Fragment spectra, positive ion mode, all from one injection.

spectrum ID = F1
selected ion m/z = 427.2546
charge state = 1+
98.0588 | 29% "C5H8NO+"; 126.0539 | 17% "C6H8NO2+"; 129.1014 | 17%
183.1491 | 66% "C10H19N2O+"; 197.1285 | 34% "C10H17N2O2+"; 211.1439 | 46% "C11H19N2O2+"
217.1184 | 97% "C9H17N2O4+"; 218.1216 | 12%; 314.1704 | 100%
315.1734 | 12%
//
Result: C20H35N4O6+; most likely C20H34N4O6 as [M+H]+. No structure assigned. Confidence 0.97. RT = 2.4 min.
Candidates for C20H34N4O6 [M+H]+, with the chance of each: CCC(C)C(N)C(=O)N1CCCC1C(=O)N1CCCC1C(=O)NC(C(=O)O)C(C)O (in silico), p=8%; CC(C)CC(N)C(=O)N1CCCC1C(=O)N1CCCC1C(=O)NC(C(=O)O)C(C)O (in silico), p=5%; something else, p=87%

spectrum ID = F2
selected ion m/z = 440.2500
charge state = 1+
147.0759 | 21% "C5H11N2O3+"; 167.0811 | 21% "C8H11N2O2+"; 169.1334 | 16% "C9H17N2O+"
184.1075 | 19% "C8H14N3O2+"; 195.0762 | 14% "C9H11N2O3+"; 197.1284 | 21% "C10H17N2O2+"
212.1025 | 37% "C9H14N3O3+"; 229.1545 | 100% "C11H21N2O3+"; 244.1292 | 57%
309.1448 | 16% "C18H19N3O2+•"
//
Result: C20H34N5O6+; most likely C20H33N5O6 as [M+H]+. No structure assigned. Confidence 0.96. RT = 2.9 min

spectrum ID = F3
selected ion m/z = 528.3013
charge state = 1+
147.0757 | 15% "C5H11N2O3+"; 183.1492 | 73% "C10H19N2O+"; 199.1081 | 15% "C12H13N3+•"
211.1440 | 65% "C11H19N2O2+"; 217.1183 | 100% "C9H17N2O4+"; 244.1291 | 54%
312.1916 | 47%; 314.1704 | 26%; 318.1657 | 41%
528.3027 | 33% "C24H42N5O8+ (precursor)"
//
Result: C24H42N5O8+; most likely C24H41N5O8 as [M+H]+. No structure assigned. Confidence 0.95. RT = 3.2 min.
Candidates for C24H41N5O8 [M+H]+, with the chance of each: CCC(C)C(NC(=O)C1CCCN1)C(=O)NC(C(=O)N1CCCC1C(=O)NC(C(=O)O)C(C)O)C(C)O (in silico), p=8%; CC(C)CC(NC(=O)C1CCCN1)C(=O)NC(C(=O)N1CCCC1C(=O)NC(C(=O)O)C(C)O)C(C)O (in silico), p=5%; something else, p=87%

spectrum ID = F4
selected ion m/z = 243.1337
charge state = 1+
103.0537 | 23% "C8H7+ (loss of C3H12N2O4)"; 105.0686 | 87% "C8H9+ (loss of C3H10N2O4)"; 110.0703 | 69%
120.0790 | 76% "C8H10N+ (loss of C3H9NO4)"; 129.0642 | 79% "C5H9N2O2+ (loss of C6H10O2)"; 129.1029 | 20%
141.1023 | 20% "C7H13N2O+ (loss of C4H6O3)"; 144.0798 | 20% "C10H10N+ (loss of CH9NO4)"; 169.1329 | 34% "C9H17N2O+ (loss of C2H2O3)"
197.1283 | 100% "C10H17N2O2+ (loss of CH2O2)"
//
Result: C11H19N2O4+; most likely C11H18N2O4 as [M+H]+. No structure assigned. Confidence 0.94. RT = 3.3 min

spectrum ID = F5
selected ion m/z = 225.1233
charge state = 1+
97.0750 | 3%; 98.0589 | 4% "C5H8NO+ (loss of C6H9NO2)"; 108.0432 | 3%
125.0699 | 100% "C6H9N2O+ (loss of C5H8O2)"; 153.0647 | 3%; 153.1015 | 25% "C8H13N2O+ (loss of C3H4O2)"
158.0273 | 4%; 181.0973 | 46%; 183.0917 | 4%
212.0374 | 5%
//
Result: Ion formula C11H17N2O3+; adduct and structure open. Confidence 0.99. RT = 3.3 min

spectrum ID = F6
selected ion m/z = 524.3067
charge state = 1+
126.0543 | 5% "C6H8NO2+"; 183.1493 | 15%; 195.1126 | 4%
201.1231 | 5% "C9H17N2O3+"; 211.1442 | 15% "C11H19N2O2+"; 217.1185 | 48% "C12H15N3O+•"
218.1213 | 5%; 314.1710 | 100%; 315.1735 | 15%
524.3074 | 7% "C25H42N5O7+ (precursor)"
//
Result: C25H42N5O7+; most likely C25H41N5O7 as [M+H]+. No structure assigned. Confidence 0.97. RT = 3.3 min.
Candidates for C25H41N5O7 [M+H]+, with the chance of each: CCC(C)C(NC(=O)C1CCCN1)C(=O)N1CCCC1C(=O)N1CCCC1C(=O)NC(C(=O)O)C(C)O (in silico), p=16%; CC(C)CC(NC(=O)C1CCCN1)C(=O)N1CCCC1C(=O)N1CCCC1C(=O)NC(C(=O)O)C(C)O (in silico), p=8%; something else, p=76%

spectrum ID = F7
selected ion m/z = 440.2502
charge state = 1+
167.0810 | 26% "C8H11N2O2+"; 169.1327 | 15% "C9H17N2O+"; 184.1082 | 21%
195.0765 | 16% "C9H11N2O3+"; 212.1030 | 54%; 229.1548 | 100% "C14H19N3+•"
230.1582 | 14%; 309.1449 | 16% "C18H19N3O2+•"; 326.1706 | 12%
440.2499 | 14% "C20H34N5O6+ (precursor)"
//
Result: C20H34N5O6+; most likely C20H33N5O6 as [M+H]+. No structure assigned. Confidence 0.99. RT = 3.4 min

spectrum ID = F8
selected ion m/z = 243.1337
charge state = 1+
98.0588 | 22% "C5H8NO+ (loss of C6H11NO3)"; 103.0533 | 29% "C8H7+ (loss of C3H12N2O4)"; 105.0685 | 41% "C8H9+ (loss of C3H10N2O4)"
120.0798 | 86% "C8H10N+ (loss of C3H9NO4)"; 129.0649 | 77% "C5H9N2O2+ (loss of C6H10O2)"; 130.0484 | 17% "C5H8NO3+ (loss of C6H11NO)"
132.1009 | 100% "C6H14NO2+ (loss of C5H5NO2)"; 133.1056 | 15%; 144.0805 | 18% "C10H10N+ (loss of CH9NO4)"
197.1291 | 55%
//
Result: Ion formula C11H19N2O4+; adduct and structure open. Confidence 0.99. RT = 3.7 min

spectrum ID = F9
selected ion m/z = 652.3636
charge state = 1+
208.1080 | 15%; 217.1181 | 29%; 226.1188 | 6%
314.1710 | 100%; 315.1740 | 14%; 321.1915 | 7%
322.1758 | 11%; 339.2028 | 19%; 634.3550 | 14% "C30H48N7O8+ (loss of H2O)"
652.3657 | 32% "C30H50N7O9+ (precursor)"
//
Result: C30H50N7O9+; most likely C30H49N7O9 as [M+H]+. No structure assigned. Confidence 0.96. RT = 3.8 min.
Candidates for C30H49N7O9 [M+H]+, with the chance of each: CC(C)CC(NC(=O)C1CCCN1C(=O)C(N)CCC(N)=O)C(=O)N1CCCC1C(=O)N1CCCC1C(=O)NC(C(=O)O)C(C)O (in silico), p=16%; something else, p=84%

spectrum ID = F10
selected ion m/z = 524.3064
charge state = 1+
126.0541 | 4%; 183.1491 | 12% "C10H19N2O+"; 195.1129 | 3%
211.1440 | 12% "C11H19N2O2+"; 217.1182 | 40% "C9H17N2O4+"; 218.1215 | 4%
308.1968 | 2%; 314.1708 | 100%; 315.1740 | 15%
524.3071 | 9% "C25H42N5O7+ (precursor)"
//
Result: C25H42N5O7+; most likely C25H41N5O7 as [M+H]+. No structure assigned. Confidence 0.99. RT = 3.9 min.
Candidates for C25H41N5O7 [M+H]+, with the chance of each: CCC(C)C(NC(=O)C1CCCN1)C(=O)N1CCCC1C(=O)N1CCCC1C(=O)NC(C(=O)O)C(C)O (in silico), p=16%; CC(C)CC(NC(=O)C1CCCN1)C(=O)N1CCCC1C(=O)N1CCCC1C(=O)NC(C(=O)O)C(C)O (in silico), p=8%; something else, p=76%

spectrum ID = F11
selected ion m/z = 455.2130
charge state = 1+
102.0538 | 100% "C4H8NO2+"; 118.0845 | 23% "C5H12NO2+"; 129.1010 | 27%
181.0973 | 99%; 183.1124 | 57% "C9H15N2O2+"; 209.0923 | 75% "C13H11N3+•"
211.1445 | 36%; 229.1178 | 91% "C10H17N2O4+"; 247.1289 | 19% "C10H19N2O5+"
338.1351 | 23%
//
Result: Ion formula C20H31N4O8+; adduct and structure open. Confidence 0.93. RT = 4.2 min

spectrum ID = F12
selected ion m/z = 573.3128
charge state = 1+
120.0800 | 12% "C8H10N+"; 155.0801 | 14% "C7H11N2O2+"; 215.1392 | 13% "C13H17N3+•"
217.1338 | 17%; 230.1133 | 36%; 244.1299 | 15%
245.1285 | 18%; 331.1617 | 15%; 428.2132 | 12% "C23H30N3O5+ (loss of C4H11N5O)"
573.3137 | 100% "C27H41N8O6+ (precursor)"
//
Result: C27H41N8O6+; most likely C27H40N8O6 as [M+H]+. No structure assigned. Confidence 0.90. RT = 4.2 min

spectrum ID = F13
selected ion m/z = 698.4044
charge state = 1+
183.1491 | 52% "C10H19N2O+"; 211.1440 | 58% "C11H19N2O2+"; 217.1185 | 85% "C10H13N6+"
268.1656 | 24%; 294.1810 | 20%; 312.1918 | 100%
313.1943 | 21%; 318.1660 | 48%; 482.2979 | 46%
528.3021 | 77%
//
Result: C32H56N7O10+; most likely C32H55N7O10 as [M+H]+. No structure assigned. Confidence 0.97. RT = 4.4 min

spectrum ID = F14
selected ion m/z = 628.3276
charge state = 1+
127.0861 | 6% "C6H11N2O+"; 155.0811 | 19% "C7H11N2O2+"; 186.1236 | 19%
187.0712 | 8%; 214.1184 | 5%; 243.1338 | 10%
284.1239 | 34%; 415.2183 | 100%; 416.2215 | 18%
628.3286 | 8% "C27H46N7O10+ (precursor)"
//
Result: C27H46N7O10+; most likely C27H45N7O10 as [M+H]+. No structure assigned. Confidence 0.99. RT = 4.4 min.
Candidates for C27H45N7O10 [M+H]+, with the chance of each: CCC(C)C(NC(=O)C(CCC(=O)O)NC(=O)CNC(=O)C1CCCN1C(=O)C(NC(=O)C(N)CC(N)=O)C(C)C)C(=O)O (in silico), p=8%; CC(C)CC(NC(=O)C(CCC(=O)O)NC(=O)CNC(=O)C1CCCN1C(=O)C(NC(=O)C(N)CC(N)=O)C(C)C)C(=O)O (in silico), p=3%; something else, p=89%

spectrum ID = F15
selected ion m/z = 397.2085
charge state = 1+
110.0701 | 58% "C5H8N3+"; 120.0795 | 81% "C8H10N+"; 129.1020 | 57%
166.0862 | 36% "C9H12NO2+"; 183.1498 | 63%; 211.1440 | 39% "C11H19N2O2+ (loss of C7H10N2O4)"
229.1546 | 100% "C11H21N2O3+ (loss of C7H8N2O3)"; 235.1079 | 37% "C15H13N3+•"; 266.1134 | 31%
281.1137 | 45% "C16H15N3O2+•"
//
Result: C18H29N4O6+; most likely C18H28N4O6 as [M+H]+. No structure assigned. Confidence 0.90. RT = 4.4 min

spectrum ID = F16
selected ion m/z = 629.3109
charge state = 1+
155.0813 | 25% "C7H11N2O2+"; 229.0967 | 13% "C13H13N2O2+"; 229.1545 | 10% "C11H21N2O3+"
230.1140 | 13%; 243.1345 | 11%; 284.1243 | 30%
314.1715 | 25%; 316.1514 | 10%; 415.2191 | 100% "C23H31N2O5+"
416.2204 | 16%
//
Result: C27H45N6O11+; most likely C27H44N6O11 as [M+H]+. No structure assigned. Confidence 0.90. RT = 4.6 min

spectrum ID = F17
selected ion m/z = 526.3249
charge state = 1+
98.0587 | 17% "C5H8NO+"; 126.0544 | 19% "C6H8NO2+"; 183.1492 | 66% "C10H19N2O+"
211.1439 | 76% "C11H19N2O2+"; 314.1714 | 15% "C16H26O6+•"; 316.1865 | 35%
413.2392 | 100%; 414.2432 | 22%; 524.3083 | 16%
526.3225 | 35% "C25H44N5O7+ (precursor)"
//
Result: C25H44N5O7+; most likely C25H43N5O7 as [M+H]+. No structure assigned. Confidence 0.91. RT = 4.6 min

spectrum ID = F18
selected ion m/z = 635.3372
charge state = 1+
211.1441 | 5% "C11H19N2O2+"; 217.1184 | 31%; 296.1607 | 6%
314.1708 | 100%; 315.1741 | 14%; 391.2339 | 5%
419.2289 | 6% "C21H31N4O5+"; 427.2544 | 7%; 617.3287 | 4%
635.3391 | 4% "C30H47N6O9+ (precursor)"
//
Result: C30H47N6O9+; most likely C30H46N6O9 as [M+H]+. No structure assigned. Class: Polypeptides. Confidence 0.93. RT = 4.6 min.
Candidates for C30H46N6O9 [M+H]+, with the chance of each: CC(C)CC(NC(=O)C1CCCN1C(=O)C1CCC(=O)N1)C(=O)N1CCCC1C(=O)N1CCCC1C(=O)NC(C(=O)O)C(C)O (in silico), p=13%; CCC(C)C(NC(=O)C1CCCN1C(=O)C1CCC(=O)N1)C(=O)N1CCCC1C(=O)N1CCCC1C(=O)NC(C(=O)O)C(C)O (in silico), p=3%; something else, p=84%

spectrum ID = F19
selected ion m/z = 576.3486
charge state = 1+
110.0703 | 58% "C5H8N3+"; 116.0697 | 27% "C5H10NO2+"; 178.1337 | 17% "C10H16N3+"
183.1492 | 55% "C10H19N2O+"; 211.1441 | 80% "C11H19N2O2+"; 223.1552 | 100%
251.1500 | 82%; 326.2073 | 52%; 461.2870 | 16%
576.3497 | 58% "C28H46N7O6+ (precursor)"
//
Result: C28H46N7O6+; most likely C28H45N7O6 as [M+H]+. No structure assigned. Confidence 1.00. RT = 4.7 min.
Candidates for C28H45N7O6 [M+H]+, with the chance of each: CC(C)CC(NC(=O)C1CCCN1C(=O)C(CC(C)C)NC(=O)C(N)Cc1cnc[nH]1)C(=O)N1CCCC1C(=O)O, p=13%; CCC(C)C(NC(=O)C1CCCN1C(=O)C(NC(=O)C(N)Cc1cnc[nH]1)C(C)CC)C(=O)N1CCCC1C(=O)O (in silico), p=4%; CCC(C)C(NC(=O)C(N)Cc1cnc[nH]1)C(=O)N1CCCC1C(=O)NC(CC(C)C)C(=O)N1CCCC1C(=O)O (in silico), p=3%; something else, p=80%

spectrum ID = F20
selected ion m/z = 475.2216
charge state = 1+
104.0517 | 2%; 154.0495 | 2%; 171.0764 | 19% "C7H11N2O3+"
183.1494 | 4%; 185.0924 | 5%; 213.0869 | 2%
219.0799 | 12%; 229.1546 | 100% "C11H21N2O3+"; 230.1578 | 11%
247.0741 | 2%
//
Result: Ion formula C20H35N4O7S+; adduct and structure open. Confidence 1.00. RT = 4.8 min

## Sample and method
Source: Photorhabdus or Xenorhabdus
MS platform: impact
Preparation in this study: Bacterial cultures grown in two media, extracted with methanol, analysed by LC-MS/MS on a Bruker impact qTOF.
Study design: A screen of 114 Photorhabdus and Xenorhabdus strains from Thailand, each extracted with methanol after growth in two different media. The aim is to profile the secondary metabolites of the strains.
Method: Bruker impact qTOF LC-MS/MS
Extract: methanol
Material: bacterial culture extract
Data set: PhotoXeno Thai screen
Accession: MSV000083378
